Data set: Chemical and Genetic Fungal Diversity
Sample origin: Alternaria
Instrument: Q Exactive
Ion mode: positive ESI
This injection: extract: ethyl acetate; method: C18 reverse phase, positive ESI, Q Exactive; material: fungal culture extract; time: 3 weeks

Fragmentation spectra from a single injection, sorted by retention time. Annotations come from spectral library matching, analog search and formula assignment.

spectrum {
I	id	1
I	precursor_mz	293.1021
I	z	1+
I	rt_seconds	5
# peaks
257.0810(999) = C15H13O4+
275.0916(313) = C15H15O5+
229.0861(210) = C14H13O3+
258.0843(88)
201.0912(73) = C13H13O2+
213.0912(60) = C14H13O2+
239.0703(60) = C15H11O3+
231.1018(43) = C14H15O3+
211.0755(42) = C14H11O2+
293.1022(38) = C15H17O6+ (precursor)
}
Tentative: Altenuene (C15H16O6, [M+H]+), COc1cc(O)c2c(c1)C1=CC(O)C(O)CC1(C)OC2=O, or a close isomer. (Benzopyrans)

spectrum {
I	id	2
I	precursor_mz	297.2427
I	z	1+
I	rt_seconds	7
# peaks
95.0855(999) = C7H11+
71.0856(981) = C5H11+
279.2320(932) = C18H31O2+
81.0700(878) = C6H9+
57.0702(812) = C4H9+
257.2477(715)
109.1013(569) = C8H13+
99.0806(546) = C6H11O+
83.0856(540) = C6H11+
69.0700(496) = C5H9+
}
The ion is C18H33O3+. Possibly formed in the source.

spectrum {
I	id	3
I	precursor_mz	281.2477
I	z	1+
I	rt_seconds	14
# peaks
97.1013(999) = C7H13+
183.0503(919)
69.0700(892) = C5H9+
83.0855(857) = C6H11+
245.2264(760) = C18H29+
205.0559(735)
239.0439(666)
192.0564(641)
174.9688(636)
95.0856(622) = C7H11+
}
The ion is C18H33O2+.

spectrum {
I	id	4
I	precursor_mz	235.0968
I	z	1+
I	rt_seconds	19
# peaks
217.0859(999) = C13H13O3+
235.0964(528) = C13H15O4+ (precursor)
189.0911(359) = C12H13O2+
175.0754(334) = C11H11O2+
191.0703(175) = C11H11O3+
185.0598(174) = C12H9O2+
161.0961(173) = C11H13O+
193.0495(128) = C10H9O4+
211.9405(115)
174.0676(105) = C11H10O2+•
}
Likely formula C13H14O4 ([M+H]+, ion C13H15O4+).

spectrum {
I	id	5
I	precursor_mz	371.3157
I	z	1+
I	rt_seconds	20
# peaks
147.0652(999) = C6H11O4+
129.0546(875) = C6H9O3+
101.0598(534) = C5H9O2+
111.0441(511) = C6H7O2+
71.0856(252) = C5H11+
57.0702(201) = C4H9+
83.0490(71) = C5H7O+
55.0546(64) = C4H7+
136.0618(58)
97.0287(40)
}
[M+H]+ of Di(2-ethylhexyl) adipate (C22H42O4); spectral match. CCCCC(CC)COC(=O)CCCCC(=O)OCC(CC)CCCC. Belongs to Fatty Acyls.

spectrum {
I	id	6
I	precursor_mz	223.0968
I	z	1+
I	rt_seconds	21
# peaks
205.0858(999) = C12H13O3+
122.0545(756)
149.0598(751) = C9H9O2+
149.0233(727) = C8H5O3+
119.0492(557) = C8H7O+
159.9692(551)
58.0654(505)
178.1226(489)
223.0960(385) = C12H15O4+ (precursor)
135.0441(361) = C8H7O2+
}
Likely formula C12H14O4 ([M+H]+, ion C12H15O4+).

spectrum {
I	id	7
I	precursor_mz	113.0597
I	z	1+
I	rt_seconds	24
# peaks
113.0597(999) = C6H9O2+ (precursor)
69.0336(530) = C4H5O+
70.0288(302)
96.0080(189)
67.0544(168) = C5H7+
71.0492(167) = C4H7O+
68.0496(134)
95.0491(132) = C6H7O+
72.9371(122)
96.0807(88)
}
The ion is C6H9O2+.
Ranked candidates for C6H10O3 [M+H-H2O]+: (Hydroxyethyl)methacrylate, C=C(C)C(=O)OCCO: 0.14; something else: 0.86

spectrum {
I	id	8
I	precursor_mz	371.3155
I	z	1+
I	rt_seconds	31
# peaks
147.0652(999) = C6H11O4+
129.0546(859) = C6H9O3+
101.0598(564) = C5H9O2+
111.0441(478) = C6H7O2+
71.0856(284) = C5H11+
57.0702(190) = C4H9+
55.0546(67) = C4H7+
151.0728(59)
83.0494(53) = C5H7O+
148.0689(37)
}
Putatively Di(2-ethylhexyl) adipate (C22H42O4, [M+H]+): CCCCC(CC)COC(=O)CCCCC(=O)OCC(CC)CCCC. Belongs to Fatty Acyls.

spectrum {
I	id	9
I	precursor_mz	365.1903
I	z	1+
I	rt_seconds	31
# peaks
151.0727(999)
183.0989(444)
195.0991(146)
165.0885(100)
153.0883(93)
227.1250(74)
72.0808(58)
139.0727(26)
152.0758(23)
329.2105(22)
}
Unassigned.

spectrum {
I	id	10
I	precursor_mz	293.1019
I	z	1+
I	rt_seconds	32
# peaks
257.0808(999) = C15H13O4+
136.0619(382)
275.0914(351) = C15H15O5+
229.0864(225) = C14H13O3+
258.0842(94)
293.1037(85) = C15H17O6+ (precursor)
100.0757(81)
239.0700(70) = C15H11O3+
201.0912(66) = C13H13O2+
213.0909(58) = C14H13O2+
}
Best structure, with high confidence: Altenuene, COc1cc(O)c2c(c1)C1=CC(O)C(O)CC1(C)OC2=O (C15H16O6, [M+H]+).
Ranked candidates for C15H16O6 [M+H]+: Altenuene, COc1cc(O)c2c(c1)C1=CC(O)C(O)CC1(C)OC2=O: 0.90; something else: 0.10

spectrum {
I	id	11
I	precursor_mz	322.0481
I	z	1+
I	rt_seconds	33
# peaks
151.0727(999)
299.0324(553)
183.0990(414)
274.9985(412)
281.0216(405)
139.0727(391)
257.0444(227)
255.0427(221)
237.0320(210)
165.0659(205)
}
Unassigned.

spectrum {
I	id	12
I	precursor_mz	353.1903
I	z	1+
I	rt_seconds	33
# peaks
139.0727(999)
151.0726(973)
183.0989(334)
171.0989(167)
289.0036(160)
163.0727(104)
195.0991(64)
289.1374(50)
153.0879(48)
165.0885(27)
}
Unassigned.

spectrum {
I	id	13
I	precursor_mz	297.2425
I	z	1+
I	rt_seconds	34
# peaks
279.2318(999) = C18H31O2+
81.0699(717) = C6H9+
256.2637(677)
95.0855(671) = C7H11+
71.0856(665) = C5H11+
99.0805(583) = C6H11O+
109.1012(460) = C8H13+
67.0543(440) = C5H7+
121.1011(336)
69.0699(335) = C5H9+
}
The ion is C18H33O3+.

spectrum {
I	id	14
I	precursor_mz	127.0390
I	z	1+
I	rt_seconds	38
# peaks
127.0390(999) = C6H7O3+ (precursor)
81.0335(206) = C5H5O+
109.0284(206) = C6H5O2+
81.0699(76)
85.0648(53)
85.0509(35)
53.0389(31) = C4H5+
82.0652(29)
100.0757(29)
109.0648(27)
}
The ion is C6H7O3+.

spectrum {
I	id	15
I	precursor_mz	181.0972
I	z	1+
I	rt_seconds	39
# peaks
181.0970(999) = C9H13N2O2+ (precursor)
70.0652(346) = C4H8N+
153.1022(313) = C8H13N2O+
56.0498(69) = C3H6N+
163.0866(17) = C9H11N2O+
154.1057(17)
98.0600(11)
135.0915(11)
71.0685(10)
}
The ion is C9H13N2O2+. Likely class: Carboxylic acids and derivatives.

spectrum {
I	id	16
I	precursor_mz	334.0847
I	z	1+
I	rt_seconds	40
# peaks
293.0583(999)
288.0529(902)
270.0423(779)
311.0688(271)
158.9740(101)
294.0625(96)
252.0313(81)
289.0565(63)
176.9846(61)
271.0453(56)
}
Unknown.

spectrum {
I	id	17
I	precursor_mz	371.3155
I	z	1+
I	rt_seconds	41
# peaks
147.0652(999) = C6H11O4+
129.0547(850) = C6H9O3+
101.0598(539) = C5H9O2+
111.0441(509) = C6H7O2+
71.0856(296) = C5H11+
57.0702(201) = C4H9+
83.0492(65) = C5H7O+
55.0547(65) = C4H7+
148.0685(40)
130.0582(34)
}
[M+H]+ of Di(2-ethylhexyl) adipate (C22H42O4); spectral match. C(C)CCC(CC)COC(=O)CCCCC(=O)OCC(CC)CCCC. Compound class: Lipids and lipid-like molecules / Fatty Acyls.

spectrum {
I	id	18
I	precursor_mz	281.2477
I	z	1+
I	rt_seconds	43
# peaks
69.0700(999) = C5H9+
136.0619(977)
97.1012(956) = C7H13+
83.0855(923) = C6H11+
95.0856(737) = C7H11+
245.2265(731) = C18H29+
158.9852(712)
81.0700(671) = C6H9+
162.0412(652)
263.2370(586) = C18H31O+
}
The ion is C18H33O2+. Likely class: Fatty Acyls.

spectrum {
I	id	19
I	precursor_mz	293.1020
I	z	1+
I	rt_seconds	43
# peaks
257.0810(999) = C15H13O4+
275.0916(350) = C15H15O5+
229.0867(220) = C14H13O3+
293.1022(112) = C15H17O6+ (precursor)
258.0842(88)
201.0914(67)
239.0705(64) = C15H11O3+
288.0531(61)
231.1021(51) = C14H15O3+
213.0909(49) = C14H13O2+
}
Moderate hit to Altenuene, C1(=O)OC2(C)CC(O)C(O)C=C2c2cc(OC)cc(O)c21; C15H16O6 as [M+H]+. The formula is firmer than the structure. Compound class: Organoheterocyclic compounds > Benzopyrans.

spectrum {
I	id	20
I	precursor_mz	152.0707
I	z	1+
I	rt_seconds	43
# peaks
110.0601(999) = C6H8NO+
136.0394(556) = C7H6NO2+
152.0705(495) = C8H10NO2+ (precursor)
125.0710(249)
109.0761(193)
111.0441(136) = C6H7O2+
79.0543(109) = C6H7+
83.0492(93) = C5H7O+
125.0600(93) = C7H9O2+
111.9684(86)
}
The ion is C8H10NO2+.
Ranked candidates for C8H9NO2 [M+H]+: Acetaminophen, CC(=O)Nc1ccc(O)cc1: 0.19; 1-(4-amino-2-hydroxyphenyl)ethanone, CC(=O)c1ccc(N)cc1O: 0.05; 3-Acetamidophenol, CC(=O)Nc1cccc(O)c1: 0.04; something else: 0.72

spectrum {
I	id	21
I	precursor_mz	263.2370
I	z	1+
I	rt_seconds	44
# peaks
263.2371(999) = C18H31O+ (precursor)
245.2265(554) = C18H29+
95.0856(533) = C7H11+
81.0700(480) = C6H9+
109.1013(386) = C8H13+
245.0809(252)
67.0544(230) = C5H7+
123.1169(222) = C9H15+
223.0941(217)
120.0575(206)
}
The ion is C18H31O+. Likely class: Fatty Acyls.

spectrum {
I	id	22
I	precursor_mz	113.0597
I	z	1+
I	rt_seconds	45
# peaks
113.0597(999) = C6H9O2+ (precursor)
69.0336(513) = C4H5O+
72.9372(187)
67.0544(168) = C5H7+
95.0492(134) = C6H7O+
90.9477(117)
70.0289(114)
71.0492(107) = C4H7O+
68.0496(99)
96.0808(84)
}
The ion is C6H9O2+. Possibly formed in the source.

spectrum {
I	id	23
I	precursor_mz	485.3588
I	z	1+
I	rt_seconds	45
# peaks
102.0915(999) = C5H12NO+
485.3586(747) = C26H49N2O6+ (precursor)
184.1698(704) = C11H22NO+
385.2698(120) = C20H37N2O5+
302.1963(111) = C15H28NO5+
84.0807(104) = C5H10N+
202.1076(96) = C9H16NO4+
128.1071(73) = C7H14NO+
123.1167(65) = C9H15+
185.1738(55)
}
Likely formula C26H48N2O6 ([M+H]+, ion C26H49N2O6+). Likely class: Piperidines.
Ranked candidates for C26H48N2O6 [M+H]+: CC1(C)CC(OC(=O)CCC(=O)OC2CC(C)(C)N(CCO)C(C)(C)C2)CC(C)(C)N1CCO: 0.49; CCON1C(C)(C)CC(OC(=O)CCC(=O)OC2CC(C)(C)N(OCC)C(C)(C)C2)CC1(C)C: 0.05; something else: 0.46

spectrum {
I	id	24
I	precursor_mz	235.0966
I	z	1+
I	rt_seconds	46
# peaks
217.0857(999) = C13H13O3+
235.0955(548) = C13H15O4+ (precursor)
189.0910(377) = C12H13O2+
175.0753(300) = C11H11O2+
193.0496(210) = C10H9O4+
161.0960(165) = C11H13O+
191.0701(162) = C11H11O3+
185.0597(137) = C12H9O2+
158.0601(130)
174.0676(89)
}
Likely formula C13H14O4 ([M+H]+, ion C13H15O4+).

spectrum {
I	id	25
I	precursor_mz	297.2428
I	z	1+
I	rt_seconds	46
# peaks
279.2319(999) = C18H31O2+
95.0856(703) = C7H11+
81.0699(664) = C6H9+
71.0856(638) = C5H11+
256.2636(635)
99.0805(622) = C6H11O+
109.1012(414) = C8H13+
67.0544(403) = C5H7+
135.1169(364) = C10H15+
97.1013(350) = C7H13+
}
The ion is C18H33O3+.

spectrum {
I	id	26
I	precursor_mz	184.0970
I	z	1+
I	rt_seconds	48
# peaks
184.0966(999) = C9H14NO3+ (precursor)
139.0754(385) = C8H11O2+
125.0598(272) = C7H9O2+
167.0703(233) = C9H11O3+
166.0860(127) = C9H12NO2+
122.0601(100) = C7H8NO+
84.9597(96)
121.1012(71)
81.0699(69) = C6H9+
123.0441(57) = C7H7O2+
}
The ion is C9H14NO3+.

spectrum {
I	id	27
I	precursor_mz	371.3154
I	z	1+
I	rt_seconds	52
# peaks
147.0652(999) = C6H11O4+
129.0547(899) = C6H9O3+
101.0598(558) = C5H9O2+
111.0441(520) = C6H7O2+
71.0856(301) = C5H11+
57.0702(227) = C4H9+
55.0546(75) = C4H7+
83.0492(54) = C5H7O+
102.0915(51)
148.0688(41)
}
[M+H]+, C22H42O4, CCCCC(CC)COC(=O)CCCCC(=O)OCC(CC)CCCC, Di(2-ethylhexyl) adipate [level 2]. Compound class: Fatty Acyls.

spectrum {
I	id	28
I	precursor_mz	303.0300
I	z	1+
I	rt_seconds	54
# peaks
273.0194(999) = C11H11Cl2N2O2+
113.0597(619) = C6H9O2+
285.0193(534) = C12H11Cl2N2O2+
158.0601(231) = C10H8NO+
163.0868(223) = C9H11N2O+
146.0602(212) = C9H8NO+
219.0323(209) = C11H8ClN2O+
255.0085(196) = C11H9Cl2N2O+
118.0652(192) = C8H8N+
261.0758(184)
}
Likely formula C12H12Cl2N2O3 ([M+H]+, ion C12H13Cl2N2O3+).

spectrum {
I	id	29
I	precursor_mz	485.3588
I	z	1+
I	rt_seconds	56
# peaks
485.3588(999) = C26H49N2O6+ (precursor)
102.0915(786) = C5H12NO+
184.1697(489) = C11H22NO+
302.1965(129) = C15H28NO5+
385.2682(90)
128.1070(51) = C7H14NO+
123.1167(51) = C9H15+
202.1078(46) = C9H16NO4+
84.0808(45) = C5H10N+
162.0759(18)
}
Likely formula C26H48N2O6 ([M+H]+, ion C26H49N2O6+). Likely class: Piperidines.
Ranked candidates for C26H48N2O6 [M+H]+: CC1(C)CC(OC(=O)CCC(=O)OC2CC(C)(C)N(CCO)C(C)(C)C2)CC(C)(C)N1CCO: 0.49; CCON1C(C)(C)CC(OC(=O)CCC(=O)OC2CC(C)(C)N(OCC)C(C)(C)C2)CC1(C)C: 0.05; something else: 0.46

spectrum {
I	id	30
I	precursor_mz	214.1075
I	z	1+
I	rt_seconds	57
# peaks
172.0968(999) = C8H14NO3+
214.1075(251) = C10H16NO4+ (precursor)
151.0728(215)
86.0964(110) = C5H12N+
57.0702(108) = C4H9+
85.0648(66) = C5H9O+
149.9405(52)
155.0703(48) = C8H11O3+
163.0726(47)
173.1004(45)
}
The ion is C10H16NO4+.

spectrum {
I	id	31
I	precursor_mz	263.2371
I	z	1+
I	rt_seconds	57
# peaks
263.2371(999) = C18H31O+ (precursor)
245.2265(520) = C18H29+
81.0700(456) = C6H9+
95.0856(432) = C7H11+
109.1012(360) = C8H13+
245.0811(223)
147.1169(206) = C11H15+
67.0544(205) = C5H7+
133.1014(203) = C10H13+
123.1169(188) = C9H15+
}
The ion is C18H31O+. Likely class: Fatty Acyls.

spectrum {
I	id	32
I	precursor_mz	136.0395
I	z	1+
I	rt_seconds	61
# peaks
136.0394(999) = C7H6NO2+ (precursor)
108.0445(282) = C6H6NO+
80.0495(132) = C5H6N+
109.0285(108) = C6H5O2+
79.0543(95)
107.0492(70)
127.0391(64)
91.0543(52)
81.0699(40)
109.0648(38)
}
The ion is C7H6NO2+.

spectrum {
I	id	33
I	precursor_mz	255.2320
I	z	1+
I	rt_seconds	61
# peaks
83.0855(999) = C6H11+
69.0700(889) = C5H9+
81.0700(813) = C6H9+
57.0702(808) = C4H9+
95.0855(650) = C7H11+
71.0856(647) = C5H11+
135.1169(620) = C10H15+
219.2103(610) = C16H27+
97.1012(580) = C7H13+
107.0857(566) = C8H11+
}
Level 4: C16H31O2+.

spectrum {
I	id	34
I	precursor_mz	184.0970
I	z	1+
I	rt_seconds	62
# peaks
184.0966(999) = C9H14NO3+ (precursor)
122.0601(554) = C7H8NO+
139.0754(385) = C8H11O2+
125.0598(282) = C7H9O2+
80.0495(250) = C5H6N+
167.0703(220) = C9H11O3+
166.0859(114) = C9H12NO2+
124.0394(111) = C6H6NO2+
84.9597(101)
121.1012(65)
}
The ion is C9H14NO3+.

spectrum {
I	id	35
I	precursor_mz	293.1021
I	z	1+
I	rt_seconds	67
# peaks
257.0808(999) = C15H13O4+
275.0915(309) = C15H15O5+
229.0865(212) = C14H13O3+
288.0529(85)
270.0441(82)
258.0844(70)
201.0913(66) = C13H13O2+
136.0619(65)
239.0701(65) = C15H11O3+
213.0912(58) = C14H13O2+
}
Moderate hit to Altenuene, COc1cc(O)c2c(c1)C1=CC(O)C(O)CC1(C)OC2=O; C15H16O6 as [M+H]+. The formula is firmer than the structure. Class: Benzopyrans.

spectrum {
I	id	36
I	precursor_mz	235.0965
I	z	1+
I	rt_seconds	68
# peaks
217.0856(999) = C13H13O3+
235.0959(593) = C13H15O4+ (precursor)
189.0911(316) = C12H13O2+
175.0755(296) = C11H11O2+
193.0496(205) = C10H9O4+
161.0962(160) = C11H13O+
191.0702(159) = C11H11O3+
185.0598(147) = C12H9O2+
174.0675(85)
207.0654(71) = C11H11O4+
}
Likely formula C13H14O4 ([M+H]+, ion C13H15O4+).

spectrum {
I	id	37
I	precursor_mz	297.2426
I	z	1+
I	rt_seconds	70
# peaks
279.2318(999) = C18H31O2+
95.0855(732) = C7H11+
81.0700(698) = C6H9+
99.0805(606) = C6H11O+
71.0856(592) = C5H11+
256.2638(476)
109.1012(455) = C8H13+
67.0544(431) = C5H7+
83.0856(311) = C6H11+
261.2215(301) = C18H29O+
}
The ion is C18H33O3+.

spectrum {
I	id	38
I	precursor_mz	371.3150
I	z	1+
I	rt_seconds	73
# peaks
147.0652(999) = C6H11O4+
129.0546(940) = C6H9O3+
101.0598(682) = C5H9O2+
111.0441(660) = C6H7O2+
71.0856(334) = C5H11+
57.0702(261) = C4H9+
55.0545(109) = C4H7+
83.0490(89) = C5H7O+
91.0573(37)
148.0689(37)
}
Neutral formula C22H42O4 ([M+H]+); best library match Di(2-ethylhexyl) adipate, SMILES CCCCC(CC)COC(=O)CCCCC(=O)OCC(CC)CCCC. Belongs to Lipids and lipid-like molecules > Fatty Acyls.
